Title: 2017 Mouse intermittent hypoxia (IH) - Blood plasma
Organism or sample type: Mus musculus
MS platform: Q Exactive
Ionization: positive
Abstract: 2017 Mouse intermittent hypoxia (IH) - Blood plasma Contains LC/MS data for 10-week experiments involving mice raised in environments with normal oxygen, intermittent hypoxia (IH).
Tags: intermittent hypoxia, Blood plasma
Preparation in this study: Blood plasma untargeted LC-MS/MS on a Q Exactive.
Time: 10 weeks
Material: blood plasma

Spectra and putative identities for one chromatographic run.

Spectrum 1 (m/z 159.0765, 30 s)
72.0811 345 C4H10N+ loss of C2HNO3
74.0604 156 C3H8NO+ loss of C3H3NO2
86.0602 313 C4H8NO+ loss of C2H3NO2
88.0395 217 C3H6NO2+ loss of C3H5NO
90.9768 240
102.0552 382 C4H8NO2+ loss of C2H3NO
114.0553 282 C5H8NO2+ loss of CH3NO
129.0663 999 C5H9N2O2+ loss of CH2O
132.0661 712 C5H10NO3+ loss of HCN
159.0767 808 C6H11N2O3+ (precursor)
Annotation: Ion formula C6H11N2O3+; adduct and structure open. Likely class: Carboxylic acids and derivatives. (p = 0.97).
Structure candidates for C6H10N2O3 [M+H]+, most likely first: 2-[cyanomethyl(2-hydroxyethyl)amino]acetic acid, N#CCN(CCO)CC(=O)O (0.19); not listed (0.81)

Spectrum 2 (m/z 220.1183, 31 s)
72.0447 81 C3H6NO+ loss of C6H12O4
85.0650 77 C5H9O+ loss of C4H9NO4
90.0551 999 C3H8NO2+ loss of C6H10O3
98.0239 70 C4H4NO2+ loss of C5H14O3
103.0756 74 C5H11O2+ (piece *C(O)C(C)(C)CO)
116.0346 158 C4H6NO3+ (piece *C(=O)NCCC(=O)O)
124.0762 112 C7H10NO+ loss of C2H8O4
184.0975 213 C9H14NO3+ loss of 2 H2O
202.1082 302 C9H16NO4+ loss of H2O
220.1183 283 C9H18NO5+ (precursor)
Annotation: Putatively pantothenic acid (C9H17NO5, [M+H]+): CC(C)(CO)C(O)C(=O)NCCC(=O)O. (Organic oxygen compounds / Organooxygen compounds)

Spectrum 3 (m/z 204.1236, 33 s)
60.0449 30
60.0813 167 C3H10N+ protonated trimethylamine
85.0286 999 C4H5O2+ acylcarnitine marker
86.0319 41
130.0504 153
144.1024 35 C7H14NO2+ loss of C2H4O2
145.0500 155 C6H9O4+ (piece *CC(CC(=O)O)OC(C)=O)
204.1237 364 C9H18NO4+ (precursor)
Annotation: Putatively Acetylcarnitine (C9H18NO4, [M]+): CC(=O)OC(CC(=O)O)C[N+](C)(C)C. Class: Fatty Acyls.

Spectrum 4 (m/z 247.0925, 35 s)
85.0286 113 C4H5O2+ loss of C5H10N2O4
86.0602 98 C4H8NO+ loss of C5H7NO5
88.0395 82 C3H6NO2+ loss of C6H9NO4
102.0552 128 C4H8NO2+ loss of C5H7NO4
114.0554 133 C5H8NO2+ loss of C4H7NO4
116.0710 175 C5H10NO2+ loss of C4H5NO4
132.0661 676 C5H10NO3+ loss of C4H5NO3
160.0607 999 C6H10NO4+ loss of C3H5NO2
188.0799 65
247.0928 97 C9H15N2O6+ (precursor)
Annotation: Ion formula C9H15N2O6+; adduct and structure open. Likely class: Carboxylic acids and derivatives. (p = 1.00).
Structure candidates, most likely first: O=C(O)CN(CO)CCN(CC(=O)O)CC(=O)O as [M+H-H2O]+ (0.17); C=[N+](CCN(CC(=O)O)CC(=O)O)CC(=O)O as [M]+ (0.06); not listed (0.77)

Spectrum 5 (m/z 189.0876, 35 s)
56.0500 194 C3H6N+ loss of C4H7NO4
58.0656 104 C3H8N+ loss of C4H5NO4
70.0655 35
102.0552 999 C4H8NO2+ loss of C3H5NO2
103.0584 41
114.0553 34
130.0742 34
143.0820 57 C6H11N2O2+ loss of CH2O2
189.0876 169 C7H13N2O4+ (precursor)
Annotation: Ion formula C7H13N2O4+; adduct and structure open. Likely class: Carboxylic acids and derivatives. May be an in-source fragment. (p = 1.00)

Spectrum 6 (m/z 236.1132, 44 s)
56.0500 269
57.0340 99 C3H5O+ loss of C6H13NO5
102.0552 946
103.0585 125
132.0661 277
159.0654 999 C7H11O4+ loss of C2H7NO2
160.0607 316 C6H10NO4+ loss of C3H8O2
172.9528 109
189.0876 178
217.0823 119
Annotation: Ion formula C9H18NO6+; adduct and structure open. (p = 1.00)

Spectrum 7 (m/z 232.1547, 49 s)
60.0813 101 C3H10N+ loss of C8H12O4
85.0286 999 C4H5O2+ loss of C7H17NO2
86.0319 42
173.0814 156 C8H13O4+ loss of C3H9N
232.1547 322 C11H22NO4+ (precursor)
Annotation: [M+H]+ of CAR 4:0, C11H21NO4; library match, given at the level the spectrum supports. The spectrum gives chain length, not branching or attachment site. Class: acylcarnitine.

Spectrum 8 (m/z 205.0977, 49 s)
118.0654 89 C8H8N+ loss of C3H5NO2
132.0813 46 C9H10N+ loss of C2H3NO2
144.0813 124 C10H10N+ loss of CH3NO2
146.0605 805 C9H8NO+ loss of C2H5NO
147.0638 79
159.0918 83 C10H11N2+ loss of CH2O2
170.0603 41 C11H8NO+ loss of H2O + NH3
188.0712 999 C11H10NO2+ loss of NH3
189.0746 134
Annotation: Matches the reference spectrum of Tryptophan. Formula C11H12N2O2, ion [M+H]+, structure c12ccccc1[nH]cc2CC(N)C(=O)O. Alternative with the same formula: O=C(O)CNCc1c[nH]c2ccccc12. Belongs to Organoheterocyclic compounds / Indoles and derivatives.

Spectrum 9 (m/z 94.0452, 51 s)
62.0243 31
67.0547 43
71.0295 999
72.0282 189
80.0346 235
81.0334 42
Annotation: No annotation.

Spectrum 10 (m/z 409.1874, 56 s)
146.0606 166 C9H8NO+
159.0920 34
188.0713 999 C11H10NO2+
189.0747 140
205.0978 317 C11H13N2O2+
206.1013 41
Annotation: Ion formula C22H25N4O4+; adduct and structure open. Likely class: Indoles and derivatives. (p = 0.99).
Structure candidates for C11H12N2O2 [2M+H]+, most likely first: Tryptophan, NC(Cc1c[nH]c2ccccc12)C(=O)O (0.30); not listed (0.70)

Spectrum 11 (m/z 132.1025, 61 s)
72.9375 86
79.0181 69
86.0966 999 C5H12N+ loss of CH2O2
87.0999 62
88.0044 117
88.0235 112
89.0021 50
90.0551 79 C3H8NO2+ loss of C3H6
97.0097 65
113.9640 53
Annotation: Likely formula C6H13NO2 ([M+H]+, ion C6H14NO2+). Likely class: Carboxylic acids and derivatives. (p = 0.94).
Structure candidates for C6H13NO2 [M+H]+, most likely first: Leucine, CC(C)CC(N)C(=O)O (0.24); Isoleucine, CCC(C)C(N)C(=O)O (0.08); Norleucine, CCCCC(N)C(=O)O (0.03); not listed (0.65)

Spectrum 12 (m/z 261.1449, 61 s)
84.0446 388 C4H6NO+ loss of C7H15NO4
86.0966 999 C5H12N+ loss of C6H9NO5
87.1000 51
90.9768 107
130.0505 189 C5H8NO3+ loss of C6H13NO2
132.1025 668 C6H14NO2+ loss of C5H7NO3
133.1058 41
198.1133 154 C10H16NO3+ loss of CH5NO2
244.1184 109 C11H18NO5+ loss of NH3
261.1452 138 C11H21N2O5+ (precursor)
Annotation: Putatively gamma-Glutamylleucine (C11H20N2O5, [M+H]+): C(C(C)C)C(NC(=O)CCC(N)C(=O)O)C(=O)O Regioisomers cannot be ruled out by MS2. Compound class: Organic acids and derivatives / Carboxylic acids and derivatives.

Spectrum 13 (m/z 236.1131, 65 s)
56.0500 77
57.0340 109 C3H5O+ loss of C6H13NO5
102.0552 308
132.0661 92
146.0604 50
159.0655 999 C7H11O4+ loss of C2H7NO2
160.0607 112 C6H10NO4+ loss of C3H8O2
160.0688 77
172.9526 48
189.0877 57
Annotation: Ion formula C9H18NO6+; adduct and structure open. (p = 1.00)

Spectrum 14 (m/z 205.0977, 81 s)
118.0655 85 C8H8N+ loss of C3H5NO2
132.0813 47 C9H10N+ loss of C2H3NO2
144.0813 129 C10H10N+ loss of CH3NO2
146.0605 829 C9H8NO+ loss of C2H5NO
147.0638 85
159.0919 79 C10H11N2+ loss of CH2O2
170.0603 41 C11H8NO+ loss of H2O + NH3
188.0713 999 C11H10NO2+ loss of NH3
189.0746 136
Annotation: [M+H]+, C11H12N2O2, NC(Cc1c[nH]c2ccccc12)C(=O)O, Tryptophan [level 2] The isomer O=C(O)CNCc1c[nH]c2ccccc12 fits about as well. (Indoles and derivatives)

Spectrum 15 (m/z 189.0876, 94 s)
56.0501 183 C3H6N+ loss of C4H7NO4
72.0812 164 C4H10N+ loss of C3H3NO4
84.0811 173 C5H10N+ loss of C2H3NO4
88.9528 400
102.0553 999 C4H8NO2+ loss of C3H5NO2
139.9829 146
146.0605 187
149.9409 166
167.9776 320
189.0876 154 C7H13N2O4+ (precursor)
Annotation: Ion formula C7H13N2O4+; adduct and structure open. May be an in-source fragment. (p = 0.94)

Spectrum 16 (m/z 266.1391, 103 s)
60.0813 50 C3H10N+ protonated trimethylamine
85.0287 999 C4H5O2+ acylcarnitine marker
86.0320 33
105.0338 58 C7H5O+ benzoyl
207.0660 177 C11H11O4+ (piece *CC(CC(=O)O)OC(=O)c1ccccc1)
266.1392 272 C14H20NO4+ (precursor)
Annotation: [M]+, C14H20NO4, C[N+](C)(C)CC(CC(=O)O)OC(=O)c1ccccc1, Benzoyl-carnitine [level 2]. Belongs to Benzenoids > Benzene and substituted derivatives.

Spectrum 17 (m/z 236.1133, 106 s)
56.0501 46
57.0341 91 C3H5O+ loss of C6H13NO5
102.0553 198
117.0550 48 C5H9O3+ loss of C4H9NO3
132.0662 61
159.0655 999 C7H11O4+ loss of C2H7NO2
160.0614 69 C6H10NO4+ loss of C3H8O2
160.0684 73
172.9529 40
172.9781 105
Annotation: C9H14O6, seen as [M+NH4]+; assigned to triacetin, CC(=O)OCC(COC(C)=O)OC(C)=O. (p = 0.90).
Structure candidates for C9H14O6 [M+NH4]+, most likely first: triacetin, CC(=O)OCC(COC(C)=O)OC(C)=O (0.90); not listed (0.10)

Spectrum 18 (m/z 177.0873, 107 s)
55.9350 68
56.0500 243 C3H6N+ loss of C3H7NO4
58.0657 87 C3H8N+ loss of C3H5NO4
102.0552 999 C4H8NO2+ loss of C2H5NO2
119.0496 186
128.9512 131
131.0821 62 C5H11N2O2+ loss of CH2O2
135.9459 77
146.9619 101
177.0874 97 C6H13N2O4+ (precursor)
Annotation: Likely formula C6H12N2O4 ([M+H]+, ion C6H13N2O4+). Likely class: Carboxylic acids and derivatives. (p = 0.98).
Structure candidates for C6H12N2O4 [M+H]+, most likely first: Ethylenediaminediacetic acid, O=C(O)CNCCNCC(=O)O (0.45); 2-amino-3-(carboxymethylamino)butanoic acid, CC(NCC(=O)O)C(N)C(=O)O (0.25); 2-amino-4-(2-aminoacetyl)oxybutanoic acid, NCC(=O)OCCC(N)C(=O)O (0.06); not listed (0.24)

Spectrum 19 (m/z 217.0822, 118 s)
56.0500 153 C3H6N+ loss of C5H7NO5
58.0656 112 C3H8N+ loss of C5H5NO5
80.9481 206
86.0966 88 C5H12N+ loss of C3HNO5
102.0552 999 C4H8NO2+ loss of C4H5NO3
143.0819 342 C6H11N2O2+ loss of C2H2O3
171.0767 89 C7H11N2O3+ loss of CH2O2
176.9723 143
189.0876 779 C7H13N2O4+ loss of CO
217.0821 165 C8H13N2O5+ (precursor)
Annotation: Likely formula C8H12N2O5 ([M+H]+, ion C8H13N2O5+). Likely class: Carboxylic acids and derivatives. (p = 0.82).
Structure candidates, most likely first: 2-[4-(carboxymethyl)-3-oxopiperazin-1-yl]acetic acid, O=C(O)CN1CCN(CC(=O)O)C(=O)C1 as [M+H]+ (0.19); Ethylenediaminetriacetic acid, O=C(O)CNCCN(CC(=O)O)CC(=O)O as [M+H-H2O]+ (0.07); not listed (0.74)

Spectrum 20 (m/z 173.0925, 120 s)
58.0656 292 C3H8N+ loss of C4H5NO3
86.0602 96 C4H8NO+ loss of C3H5NO2
86.0966 802 C5H12N+ loss of C2HNO3
102.0552 434 C4H8NO2+ loss of C3H5NO
128.1074 154
130.0504 310 C5H8NO3+ loss of C2H5N
132.1024 227
145.0977 999 C6H13N2O2+ loss of CO
150.0145 102
173.0926 179 C7H13N2O3+ (precursor)
Annotation: Likely formula C7H12N2O3 ([M+H]+, ion C7H13N2O3+). Likely class: Carboxylic acids and derivatives. (p = 0.83).
Structure candidates for C7H12N2O3 [M+H]+, most likely first: 2-(4-methyl-2-oxopiperazin-1-yl)acetic acid, CN1CCN(CC(=O)O)C(=O)C1 (0.09); 1,4-dimethyl-5-oxopiperazine-2-carboxylic acid, CN1CC(C(=O)O)N(C)CC1=O (0.04); not listed (0.87)

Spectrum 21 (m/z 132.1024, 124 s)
79.0182 64
86.0602 64 C4H8NO+ loss of C2H6O
86.0966 999 C5H12N+ loss of CH2O2
87.1000 59
88.0044 206
88.0235 174
89.0021 97
97.0097 125
97.0287 60
98.0074 72
Annotation: Likely formula C6H13NO2 ([M+H]+, ion C6H14NO2+). Likely class: Carboxylic acids and derivatives. (p = 0.95).
Structure candidates for C6H13NO2 [M+H]+, most likely first: Leucine, CC(C)CC(N)C(=O)O (0.21); Isoleucine, CCC(C)C(N)C(=O)O (0.09); not listed (0.70)

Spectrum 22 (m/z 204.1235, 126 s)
60.0449 389 C2H6NO+ loss of C7H12O3
85.0286 997 C4H5O2+ loss of C5H13NO2
116.0533 208
126.0554 288 C6H8NO2+ loss of C3H10O2
130.0504 999 C5H8NO3+ loss of C4H10O
139.9828 423
145.0499 188 C6H9O4+ loss of C3H9N
146.0606 421
188.0713 620
204.1236 417 C9H18NO4+ (precursor)
Annotation: Ion formula C9H18NO4+; adduct and structure open. (p = 0.98)

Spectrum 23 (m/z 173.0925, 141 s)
58.0656 294 C3H8N+ loss of C4H5NO3
72.0811 76 C4H10N+ loss of C3H3NO3
86.0602 87 C4H8NO+ loss of C3H5NO2
86.0966 111 C5H12N+ loss of C2HNO3
99.0918 99 C5H11N2+ loss of C2H2O3
102.0552 457 C4H8NO2+ loss of C3H5NO
130.0504 280 C5H8NO3+ loss of C2H5N
145.0976 999 C6H13N2O2+ loss of CO
150.0145 78
173.0925 182 C7H13N2O3+ (precursor)
Annotation: Likely formula C7H12N2O3 ([M+H]+, ion C7H13N2O3+). Likely class: Carboxylic acids and derivatives. (p = 0.85).
Structure candidates for C7H12N2O3 [M+H]+, most likely first: 2-(4-methyl-2-oxopiperazin-1-yl)acetic acid, CN1CCN(CC(=O)O)C(=O)C1 (0.10); 1,4-dimethyl-5-oxopiperazine-2-carboxylic acid, CN1CC(C(=O)O)N(C)CC1=O (0.04); not listed (0.86)

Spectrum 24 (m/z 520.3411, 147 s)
81.0702 65 C6H9+
86.0966 114 C5H12N+
104.1073 236 C5H14NO+
123.1172 57 C9H15+
125.0004 62 C2H6O4P+
184.0741 999 C5H15NO4P+
216.1234 60 C10H18NO4+
260.1133 69
264.2691 94 C18H34N+
280.2642 63 C18H34NO+
Annotation: LPC 18:2, C26H50NO7P, [M+H]+; lysophosphatidylcholine by its class-specific fragments.

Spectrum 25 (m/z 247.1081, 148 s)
130.0657 335 C9H8N+ indolylmethyl (quinolinium)
132.0814 92 C9H10N+ (piece *Cc1c[nH]c2ccccc12)
146.0606 212 C9H8NO+ loss of C4H7NO2
159.0919 956 C10H11N2+ tryptophan immonium
170.0604 122 C11H8NO+ loss of C2H7NO2
187.0873 140 C11H11N2O+ loss of C2H4O2
188.0713 999 C11H10NO2+ (piece *C(Cc1c[nH]c2ccccc12)C(=O)O)
189.0748 145
201.1031 648 C12H13N2O+ loss of CH2O2
205.0978 172 C11H13N2O2+ loss of C2H2O
Annotation: [M+H]+, C13H14N2O3, CC(=O)NC(Cc1c[nH]c2ccccc12)C(=O)O, N-Acetyltryptophan [level 2] Regioisomers cannot be ruled out by MS2. Compound class: Carboxylic acids and derivatives.

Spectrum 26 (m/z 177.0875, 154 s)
56.0500 268 C3H6N+ loss of C3H7NO4
58.0657 81 C3H8N+ loss of C3H5NO4
88.0218 69
91.0544 52
102.0552 999 C4H8NO2+ loss of C2H5NO2
119.0496 179
131.0537 65
131.0820 72 C5H11N2O2+ loss of CH2O2
146.9619 53
177.0873 90 C6H13N2O4+ (precursor)
Annotation: Likely formula C6H12N2O4 ([M+H]+, ion C6H13N2O4+). Likely class: Carboxylic acids and derivatives. (p = 0.98).
Structure candidates for C6H12N2O4 [M+H]+, most likely first: Ethylenediaminediacetic acid, O=C(O)CNCCNCC(=O)O (0.45); 2-amino-3-(carboxymethylamino)butanoic acid, CC(NCC(=O)O)C(N)C(=O)O (0.25); 2-amino-4-(2-aminoacetyl)oxybutanoic acid, NCC(=O)OCCC(N)C(=O)O (0.06); not listed (0.24)

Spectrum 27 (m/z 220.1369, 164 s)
55.0548 117 C4H7+ loss of C6H15NO2S
61.0111 259 C2H5S+ loss of C8H17NO2
83.0857 225 C6H11+ loss of C4H11NO2S
90.9767 126
97.1014 732 C7H13+ loss of C3H9NO2S
107.0858 98 C8H11+ loss of C2H11NO2S
125.0966 999 C8H13O+ loss of C2H9NOS
143.1072 305 C8H15O2+ loss of C2H7NS
203.1109 858 C10H19O2S+ loss of NH3
204.1141 110
Annotation: Ion formula C10H22NO2S+; adduct and structure open. Likely class: Lactones. (p = 0.96)

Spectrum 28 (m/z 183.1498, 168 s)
57.0704 112 C4H9+ loss of C6H10N2O
72.0811 999 C4H10N+ loss of C6H9NO
73.0844 47
100.0758 120 C5H10NO+ loss of C5H9N
156.1385 93 C9H18NO+ loss of HCN
Annotation: Ion formula C10H19N2O+; adduct and structure open. (p = 1.00)

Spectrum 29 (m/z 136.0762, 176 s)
71.0295 440
72.0282 205
91.0544 999 C7H7+ loss of CH3NO
94.0653 254 C6H8N+ loss of C2H2O
96.0445 272 C5H6NO+ loss of C3H4
109.0764 350
110.0603 337 C6H8NO+ loss of C2H2
118.0655 222 C8H8N+ loss of H2O
120.0448 193 C7H6NO+ loss of CH4
136.0763 741 C8H10NO+ (precursor)
Annotation: Ion formula C8H10NO+; adduct and structure open. (p = 0.94)

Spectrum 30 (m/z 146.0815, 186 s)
58.0656 468 C3H8N+ loss of C3H4O3
72.0811 999 C4H10N+ loss of C2H2O3
81.0145 244
90.0197 132 C2H4NO3+ loss of C4H8
100.1122 119
102.0552 306 C4H8NO2+ loss of C2H4O
116.0709 293 C5H10NO2+ loss of CH2O
118.0655 124
123.9648 155
130.0504 174 C5H8NO3+ loss of CH4
Annotation: Likely formula C6H11NO3 ([M+H]+, ion C6H12NO3+). Likely class: Carboxylic acids and derivatives. (p = 0.91).
Structure candidates for C6H11NO3 [M+H]+, most likely first: N-Isobutyrylglycine, CC(C)C(=O)NCC(=O)O (0.06); N-butyrylglycine, CCCC(=O)NCC(=O)O (0.04); 2-acetamidobutanoic acid, CCC(NC(C)=O)C(=O)O (0.03); not listed (0.87)

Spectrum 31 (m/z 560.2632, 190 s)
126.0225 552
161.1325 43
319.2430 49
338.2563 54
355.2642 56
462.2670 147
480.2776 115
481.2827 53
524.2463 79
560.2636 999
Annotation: No confident match or formula.

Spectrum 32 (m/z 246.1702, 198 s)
109.1015 999 C8H13+ loss of C4H11NO4
123.1171 227 C9H15+ loss of C3H9NO4
124.0874 940
127.1122 704 C8H15O+ loss of C4H9NO3
133.1019 182 C10H13+ loss of C2H11NO4
161.0961 144 C11H13O+ loss of CH11NO3
173.1178 86 C9H17O3+ loss of C3H7NO
179.1069 342 C11H15O2+ loss of CH9NO2
197.1182 649 C11H17O3+ loss of CH7NO
211.1335 235 C12H19O3+ loss of H2O + NH3
Annotation: Likely formula C12H20O4 ([M+NH4]+, ion C12H24NO4+). Likely class: Keto acids and derivatives. (p = 0.94)

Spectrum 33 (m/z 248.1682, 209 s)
61.0112 271 C2H5S+ loss of C10H21NO2
69.0703 307 C5H9+ loss of C7H17NO2S
95.0857 151 C7H11+ loss of C5H15NO2S
97.0650 188 C6H9O+ loss of C6H17NOS
107.0858 168 C8H11+ loss of C4H15NO2S
135.1174 730 C10H15+ loss of C2H11NO2S
153.1278 970 C10H17O+ loss of C2H9NOS
171.1384 229 C10H19O2+ loss of C2H7NS
231.1417 999 C12H23O2S+ loss of NH3
232.1451 141
Annotation: Ion formula C12H26NO2S+; adduct and structure open. (p = 0.98)

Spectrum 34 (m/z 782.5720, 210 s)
86.0966 140 C5H12N+
125.0004 46
146.9823 121 C2H5NaO4P+
184.0740 999
185.0775 33
Annotation: Ion formula C42H82NNaO8P+; adduct and structure open. Likely class: Glycerophospholipids. (p = 0.95)

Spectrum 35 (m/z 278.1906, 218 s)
84.0809 155 C5H10N+ loss of C15H14
91.0542 620 C7H7+ benzyl/tropylium
105.0700 501 C8H9+ loss of C12H15N
117.0700 444 C9H9+ loss of C11H15N
155.0857 123 C12H11+ loss of C8H13N
191.0859 190 C15H11+ loss of C5H13N
218.1091 86 C17H14+•
233.1325 498 C18H17+ loss of C2H7N
234.1358 105
278.1903 999 C20H24N+ (precursor)
Annotation: Level 2: Amitriptyline | C20H23N | [M+H]+ | c1ccc2c(c1)CCc1ccccc1C2=CCCN(C)C. Class: Dibenzocycloheptenes.

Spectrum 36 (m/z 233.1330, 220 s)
91.0543 531 C7H7+ loss of C11H10
105.0701 286 C8H9+ loss of C10H8
117.0702 208 C9H9+ loss of C9H8
155.0858 98 C12H11+ loss of C6H6
178.0782 40
191.0861 146 C15H11+ loss of C3H6
204.0941 51
205.1019 109 C16H13+ loss of C2H4
218.1093 148 C17H14+•
233.1328 999 C18H17+ (precursor)
Annotation: Ion formula C18H17+; adduct and structure open. (p = 1.00)

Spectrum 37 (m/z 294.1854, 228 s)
91.0543 705 C7H7+
105.0701 461 C8H9+ loss of C12H15NO
117.0702 473 C9H9+ loss of C11H15NO
155.0858 134 C12H11+ loss of C8H13NO
191.0861 225 C15H11+ loss of C5H13NO
205.1018 78 C16H13+ loss of C4H11NO
218.1093 96
233.1327 999 C18H17+ loss of C2H7NO
234.1360 220
294.1855 288 C20H24NO+ (precursor)
Annotation: Ion formula C20H24NO+; adduct and structure open. Likely class: Dibenzocycloheptenes. (p = 1.00)

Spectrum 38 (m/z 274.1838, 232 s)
67.0546 108 C5H7+
81.0701 405 C6H9+ loss of C8H19NO2S
95.0856 400 C7H11+ loss of C7H17NO2S
119.0859 164 C9H11+ loss of C5H17NO2S
135.1173 166 C10H15+ loss of C4H13NO2S
137.1330 999 C10H17+ loss of C4H11NO2S
138.1363 117
161.1326 499 C12H17+ loss of C2H11NO2S
179.1435 387 C12H19O+ loss of C2H9NOS
257.1572 140 C14H25O2S+ loss of NH3
Annotation: Ion formula C14H28NO2S+; adduct and structure open. (p = 0.96)
